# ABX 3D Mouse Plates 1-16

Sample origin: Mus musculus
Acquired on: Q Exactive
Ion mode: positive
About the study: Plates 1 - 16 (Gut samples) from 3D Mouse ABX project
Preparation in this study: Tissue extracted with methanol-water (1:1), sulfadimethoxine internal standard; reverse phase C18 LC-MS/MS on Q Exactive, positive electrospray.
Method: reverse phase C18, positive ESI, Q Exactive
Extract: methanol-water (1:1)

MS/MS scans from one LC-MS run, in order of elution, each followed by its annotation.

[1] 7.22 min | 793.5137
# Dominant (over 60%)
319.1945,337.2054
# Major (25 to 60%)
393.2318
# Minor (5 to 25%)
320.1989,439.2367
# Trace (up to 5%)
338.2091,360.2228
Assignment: Unassigned.

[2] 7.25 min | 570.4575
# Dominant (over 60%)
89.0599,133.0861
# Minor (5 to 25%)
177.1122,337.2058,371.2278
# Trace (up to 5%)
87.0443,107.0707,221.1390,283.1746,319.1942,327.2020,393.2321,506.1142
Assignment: C29H64NO9+; most likely C29H60O9 as [M+NH4]+. No structure assigned.
Possible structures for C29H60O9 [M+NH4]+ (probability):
26% CCCCCCCCCCCC(C)OCCOCCOCCOCCOCCOCCOCCOCCO
14% CCCCCCCCCCCCCOCCOCCOCCOCCOCCOCCOCCOCCO
4% CCCCCCCCCCC(CC)OCCOCCOCCOCCOCCOCCOCCOCCO (in silico)
3% CCCCCCC(CCCCCC)OCCOCCOCCOCCOCCOCCOCCOCCO (in silico)
53% other

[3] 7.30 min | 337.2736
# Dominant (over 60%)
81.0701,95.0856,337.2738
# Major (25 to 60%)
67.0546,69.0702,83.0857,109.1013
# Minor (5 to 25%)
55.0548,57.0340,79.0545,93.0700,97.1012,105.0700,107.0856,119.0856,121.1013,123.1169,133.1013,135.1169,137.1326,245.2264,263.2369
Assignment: Main product ions: 109.1013 C8H13+, 95.0856 C7H11+, 83.0857 C6H11+, 81.0701 C6H9+, 69.0702 C5H9+, 67.0546 C5H7+. The ion is C21H37O3+.

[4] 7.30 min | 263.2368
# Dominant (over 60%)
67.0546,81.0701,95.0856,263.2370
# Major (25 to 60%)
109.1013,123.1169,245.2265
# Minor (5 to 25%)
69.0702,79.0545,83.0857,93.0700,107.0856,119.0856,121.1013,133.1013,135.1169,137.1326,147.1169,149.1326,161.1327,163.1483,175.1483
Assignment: Fragment formulas: 95.0856 C7H11+, 81.0701 C6H9+. The ion is C18H31O+.

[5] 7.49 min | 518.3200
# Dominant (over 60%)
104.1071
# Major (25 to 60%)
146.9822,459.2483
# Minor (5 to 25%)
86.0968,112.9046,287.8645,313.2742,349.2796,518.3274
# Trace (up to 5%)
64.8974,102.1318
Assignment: Fragment formulas: 459.2483 C21H41NaO7P+, 313.2742 C19H37O3+, 146.9822 C2H5NaO4P+, 104.1071 C5H14NO+. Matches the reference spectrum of LPC 16:0: C24H50NO7P, ion [M+Na]+.

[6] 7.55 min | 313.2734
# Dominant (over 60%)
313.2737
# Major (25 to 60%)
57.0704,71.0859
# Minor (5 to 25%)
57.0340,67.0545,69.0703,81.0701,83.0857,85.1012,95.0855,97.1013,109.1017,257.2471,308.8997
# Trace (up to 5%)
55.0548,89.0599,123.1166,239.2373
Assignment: Fragment formulas: 95.0855 C7H11+, 85.1012 C6H13+, 71.0859 C5H11+, 57.0704 C4H9+. The ion is C19H37O3+. Likely class: Glycerolipids. Possibly formed in the source.

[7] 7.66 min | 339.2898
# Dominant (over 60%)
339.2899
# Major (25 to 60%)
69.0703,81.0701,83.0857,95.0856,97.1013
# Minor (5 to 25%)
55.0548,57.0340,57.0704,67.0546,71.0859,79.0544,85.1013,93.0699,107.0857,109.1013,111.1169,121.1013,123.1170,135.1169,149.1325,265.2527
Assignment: Fragments: 95.0856 C7H11+, 69.0703 C5H9+. The ion is C21H39O3+.

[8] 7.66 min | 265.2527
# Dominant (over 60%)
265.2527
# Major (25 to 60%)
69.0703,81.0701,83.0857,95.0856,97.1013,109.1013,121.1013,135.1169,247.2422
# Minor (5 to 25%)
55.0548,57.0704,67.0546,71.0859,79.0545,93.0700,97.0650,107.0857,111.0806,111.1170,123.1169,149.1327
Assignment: Fragment formulas: 121.1013 C9H13+, 95.0856 C7H11+, 81.0701 C6H9+, 69.0703 C5H9+. The ion is C18H33O+. Likely class: Fatty Acyls.

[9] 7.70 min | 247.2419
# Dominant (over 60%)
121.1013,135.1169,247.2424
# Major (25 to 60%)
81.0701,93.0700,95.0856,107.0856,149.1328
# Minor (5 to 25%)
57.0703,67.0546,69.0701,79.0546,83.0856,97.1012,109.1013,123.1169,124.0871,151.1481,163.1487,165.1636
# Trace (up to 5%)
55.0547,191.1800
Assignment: Fragments: 135.1169 C10H15+, 121.1013 C9H13+, 95.0856 C7H11+. The ion is C18H31+.

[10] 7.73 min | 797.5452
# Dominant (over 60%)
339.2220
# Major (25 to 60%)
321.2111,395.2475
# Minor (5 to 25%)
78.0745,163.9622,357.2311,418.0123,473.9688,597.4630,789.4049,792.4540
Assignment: Not annotated.

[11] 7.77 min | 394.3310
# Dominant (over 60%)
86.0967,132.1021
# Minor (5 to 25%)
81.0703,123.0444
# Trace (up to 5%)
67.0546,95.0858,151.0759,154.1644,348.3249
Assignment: Characteristic ions: 86.0967 leucine/isoleucine immonium. FA 18:2 amide of leucine, C24H43NO3, [M+H]+ (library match). Double-bond position and branching are not determined.

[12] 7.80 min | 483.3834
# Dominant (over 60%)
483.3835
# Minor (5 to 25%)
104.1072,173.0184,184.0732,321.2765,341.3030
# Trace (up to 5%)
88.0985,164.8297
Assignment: Unassigned.

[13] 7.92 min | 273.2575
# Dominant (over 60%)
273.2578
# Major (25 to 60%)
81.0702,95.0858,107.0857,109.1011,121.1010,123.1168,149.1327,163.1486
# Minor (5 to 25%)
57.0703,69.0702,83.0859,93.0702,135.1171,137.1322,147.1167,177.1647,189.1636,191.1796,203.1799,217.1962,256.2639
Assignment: Fragments: 149.1327 C11H17+, 109.1011 C8H13+, 107.0857 C8H11+, 95.0858 C7H11+. The ion is C20H33+.

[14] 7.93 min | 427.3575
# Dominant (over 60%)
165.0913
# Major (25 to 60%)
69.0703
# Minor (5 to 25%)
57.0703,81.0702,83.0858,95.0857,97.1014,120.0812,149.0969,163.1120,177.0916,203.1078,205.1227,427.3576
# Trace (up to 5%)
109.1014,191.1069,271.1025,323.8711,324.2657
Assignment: Peaks explained: 165.0913 C10H13O2+, 69.0703 C5H9+. The ion is C29H47O2+.

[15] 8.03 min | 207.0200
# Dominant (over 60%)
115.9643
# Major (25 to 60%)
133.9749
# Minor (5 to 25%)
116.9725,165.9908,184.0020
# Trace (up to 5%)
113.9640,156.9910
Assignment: No confident match or formula.

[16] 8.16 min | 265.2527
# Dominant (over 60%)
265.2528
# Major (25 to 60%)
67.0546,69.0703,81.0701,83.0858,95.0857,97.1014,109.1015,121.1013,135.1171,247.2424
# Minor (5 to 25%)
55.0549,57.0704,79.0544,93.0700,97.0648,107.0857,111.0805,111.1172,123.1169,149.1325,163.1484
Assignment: Main product ions: 121.1013 C9H13+, 97.1014 C7H13+, 95.0857 C7H11+, 83.0858 C6H11+, 81.0701 C6H9+, 69.0703 C5H9+. C18H34O2, seen as [M+H-H2O]+: FA 18:1. Double-bond position and branching are not determined.

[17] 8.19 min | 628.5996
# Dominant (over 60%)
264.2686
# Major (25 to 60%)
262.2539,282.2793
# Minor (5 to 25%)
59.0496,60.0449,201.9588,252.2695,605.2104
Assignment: Peaks explained: 282.2793 C18H36NO+, 264.2686 C18H34N+, 262.2539 C18H32N+, 252.2695 C17H34N+, 60.0449 C2H6NO+, 59.0496 C3H7O+. Fragments are those of a ceramide. Mass fits Cer 18:1;O2/24:2, C42H79NO3, as [M+H-H2O]+.

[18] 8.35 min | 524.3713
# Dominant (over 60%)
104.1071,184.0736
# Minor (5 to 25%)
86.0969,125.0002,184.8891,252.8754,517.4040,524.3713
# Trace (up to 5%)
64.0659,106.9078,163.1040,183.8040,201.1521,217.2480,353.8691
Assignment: Peaks explained: 184.0736 C5H15NO4P+, 104.1071 C5H14NO+. Level 3: LPC 18:0 | C26H54NO7P | [M+H]+.

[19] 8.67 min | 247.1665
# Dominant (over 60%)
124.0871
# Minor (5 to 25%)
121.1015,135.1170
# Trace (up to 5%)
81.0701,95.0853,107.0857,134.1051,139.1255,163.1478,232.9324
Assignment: Main product ions: 124.0871 C6H10N3+, 95.0853 C7H11+. The ion is C12H19N6+.

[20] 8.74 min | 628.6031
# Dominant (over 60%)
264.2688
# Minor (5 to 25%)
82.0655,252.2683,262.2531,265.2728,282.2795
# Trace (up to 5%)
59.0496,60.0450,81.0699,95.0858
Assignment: Fragments: 264.2688 C18H34N+, 262.2531 C18H32N+. Level 3: Cer 18:1;O2/24:2 | C42H79NO3 | [M+H-H2O]+.

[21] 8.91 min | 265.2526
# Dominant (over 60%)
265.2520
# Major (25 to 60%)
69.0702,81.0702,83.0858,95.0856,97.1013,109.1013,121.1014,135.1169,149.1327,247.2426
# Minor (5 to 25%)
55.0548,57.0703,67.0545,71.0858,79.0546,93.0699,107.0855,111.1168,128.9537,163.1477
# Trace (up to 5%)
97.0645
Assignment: Fragments: 95.0856 C7H11+, 83.0858 C6H11+, 69.0702 C5H9+. [M+H-H2O]+ of FA 18:1, C18H34O2; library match, given at the level the spectrum supports.

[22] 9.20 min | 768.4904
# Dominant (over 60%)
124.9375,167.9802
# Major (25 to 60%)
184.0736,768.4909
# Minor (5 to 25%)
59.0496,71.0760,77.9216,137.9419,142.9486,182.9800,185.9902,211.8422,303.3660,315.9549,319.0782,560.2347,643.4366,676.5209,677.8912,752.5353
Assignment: Unknown.

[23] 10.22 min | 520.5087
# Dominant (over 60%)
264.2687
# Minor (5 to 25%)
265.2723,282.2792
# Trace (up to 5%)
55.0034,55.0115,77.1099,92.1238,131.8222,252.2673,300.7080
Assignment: Peaks explained: 282.2792 C18H36NO+, 264.2687 C18H34N+. Head-group and chain ions give ceramide: Cer 18:1;O2/16:0, C34H67NO3, [M+H-H2O]+. Double-bond positions are not determined.

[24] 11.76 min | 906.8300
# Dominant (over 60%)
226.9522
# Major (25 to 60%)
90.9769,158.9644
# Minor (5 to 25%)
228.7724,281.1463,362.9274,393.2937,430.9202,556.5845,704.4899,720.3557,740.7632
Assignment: No confident match or formula.

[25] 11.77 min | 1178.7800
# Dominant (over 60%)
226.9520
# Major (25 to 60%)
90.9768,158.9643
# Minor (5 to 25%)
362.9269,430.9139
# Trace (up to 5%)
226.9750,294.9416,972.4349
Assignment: Unknown.

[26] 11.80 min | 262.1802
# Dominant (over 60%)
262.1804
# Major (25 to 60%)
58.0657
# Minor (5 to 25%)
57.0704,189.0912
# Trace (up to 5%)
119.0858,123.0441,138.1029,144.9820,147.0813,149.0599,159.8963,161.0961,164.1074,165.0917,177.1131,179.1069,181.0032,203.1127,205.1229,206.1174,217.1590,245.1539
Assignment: The ion is C16H24NO2+.

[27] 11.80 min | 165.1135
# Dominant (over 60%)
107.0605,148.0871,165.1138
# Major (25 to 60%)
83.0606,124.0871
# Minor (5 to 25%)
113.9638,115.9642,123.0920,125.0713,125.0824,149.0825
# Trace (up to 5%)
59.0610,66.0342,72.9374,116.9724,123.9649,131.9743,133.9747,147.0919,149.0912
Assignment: Main product ions: 149.0825 C7H9N4+, 148.0871 C8H10N3+, 125.0824 C5H9N4+, 124.0871 C6H10N3+, 107.0605 C6H7N2+, 83.0606 C4H7N2+. The ion is C8H13N4+.
